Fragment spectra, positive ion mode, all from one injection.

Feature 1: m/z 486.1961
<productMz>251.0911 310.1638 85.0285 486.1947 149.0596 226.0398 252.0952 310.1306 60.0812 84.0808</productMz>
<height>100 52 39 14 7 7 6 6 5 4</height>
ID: Likely formula C22H31NO11 ([M+H]+, ion C22H32NO11+). Confidence 0.91. Retention 76 s.
Peaks:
m/z 486.1947 C22H32NO11+ (precursor)
m/z 310.1638 C16H24NO5+
m/z 251.0911 C13H15O5+
m/z 149.0596 C9H9O2+
m/z 85.0285 C4H5O2+
m/z 84.0808 C5H10N+
m/z 60.0812 C3H10N+
Chance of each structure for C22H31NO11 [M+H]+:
C[N+](C)(C)CC(CC(=O)[O-])OC(=O)CCc1cccc(OC2OC(C(=O)O)C(O)C(O)C2O)c1 (in silico): 0.15
C[N+](C)(C)CC(CC(=O)[O-])OC(=O)CCc1ccccc1OC1OC(C(=O)O)C(O)C(O)C1O (in silico): 0.04
not listed: 0.81

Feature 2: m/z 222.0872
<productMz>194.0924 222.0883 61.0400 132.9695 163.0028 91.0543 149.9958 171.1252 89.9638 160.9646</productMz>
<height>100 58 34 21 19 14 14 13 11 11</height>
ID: The ion is C10H12N3O3+. Another ion of the same compound would help confirm this. Confidence 0.95. Retention 101 s.
Peaks:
m/z 222.0883 C10H12N3O3+ (precursor)
m/z 194.0924 C9H12N3O2+
m/z 91.0543 C7H7+

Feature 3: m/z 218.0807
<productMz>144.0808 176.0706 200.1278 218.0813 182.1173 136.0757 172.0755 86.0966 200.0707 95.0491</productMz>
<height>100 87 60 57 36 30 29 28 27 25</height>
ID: The ion is C12H12NO3+. Confidence 0.97. Retention 105 s.
Peaks:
m/z 218.0813 C12H12NO3+ (precursor)
m/z 200.0707 C12H10NO2+
m/z 176.0706 C10H10NO2+
m/z 172.0755 C11H10NO+
m/z 144.0808 C10H10N+
m/z 136.0757 C8H10NO+
m/z 95.0491 C6H7O+

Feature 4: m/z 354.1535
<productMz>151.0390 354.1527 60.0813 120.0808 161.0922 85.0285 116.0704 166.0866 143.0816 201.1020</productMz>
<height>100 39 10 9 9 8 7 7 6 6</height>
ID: The ion is C17H24NO7+. Confidence 0.98. Retention 114 s.
Peaks:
m/z 354.1527 C17H24NO7+ (precursor)
m/z 166.0866 C9H12NO2+
m/z 151.0390 C8H7O3+
m/z 120.0808 C8H10N+
m/z 116.0704 C5H10NO2+
m/z 85.0285 C4H5O2+
m/z 60.0813 C3H10N+

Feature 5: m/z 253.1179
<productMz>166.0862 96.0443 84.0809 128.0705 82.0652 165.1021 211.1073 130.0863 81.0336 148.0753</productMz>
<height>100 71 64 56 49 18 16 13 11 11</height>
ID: The ion is C12H17N2O4+. Confidence 0.99. Retention 120 s.
Peaks:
m/z 211.1073 C10H15N2O3+
m/z 166.0862 C9H12NO2+
m/z 165.1021 C9H13N2O+
m/z 148.0753 C9H10NO+
m/z 130.0863 C6H12NO2+
m/z 128.0705 C6H10NO2+
m/z 96.0443 C5H6NO+
m/z 84.0809 C5H10N+
m/z 82.0652 C5H8N+
m/z 81.0336 C5H5O+

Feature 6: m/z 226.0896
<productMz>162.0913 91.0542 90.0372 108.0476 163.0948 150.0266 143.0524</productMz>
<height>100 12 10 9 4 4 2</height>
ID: Tentative composition C11H16NO2S+. Confidence 0.51. Retention 120 s.
Peaks:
m/z 162.0913 C10H12NO+
m/z 108.0476 C3H10NOS+
m/z 91.0542 C7H7+
m/z 90.0372 C3H8NS+

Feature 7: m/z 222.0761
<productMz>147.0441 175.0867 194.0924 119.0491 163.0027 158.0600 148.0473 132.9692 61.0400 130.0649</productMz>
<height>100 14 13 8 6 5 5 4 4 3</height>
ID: The ion is C11H12NO4+. Confidence 0.94. Retention 123 s.
Peaks:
m/z 158.0600 C10H8NO+
m/z 147.0441 C9H7O2+
m/z 119.0491 C8H7O+

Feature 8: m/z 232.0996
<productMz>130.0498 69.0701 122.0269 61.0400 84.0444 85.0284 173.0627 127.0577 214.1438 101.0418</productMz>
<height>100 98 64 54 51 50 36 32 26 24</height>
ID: Likely formula C10H17NO3S ([M+H]+, ion C10H18NO3S+). Confidence 0.76. Retention 128 s.
Peaks:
m/z 173.0627 C8H13O2S+
m/z 130.0498 C5H8NO3+
m/z 127.0577 C7H11S+
m/z 122.0269 C3H8NO2S+
m/z 101.0418 C5H9S+
m/z 85.0284 C4H5O2+
m/z 84.0444 C4H6NO+
m/z 69.0701 C5H9+

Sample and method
Sample origin: Homo sapiens
Mass spectrometer: Q Exactive
Material: urine
Clinical group: type 1 diabetes, overweight
Method: C18 RP-UHPLC, positive mode, Q Exactive
Title: IIN - Seed Urine Data
Tags: Urine, Diabetes, Human
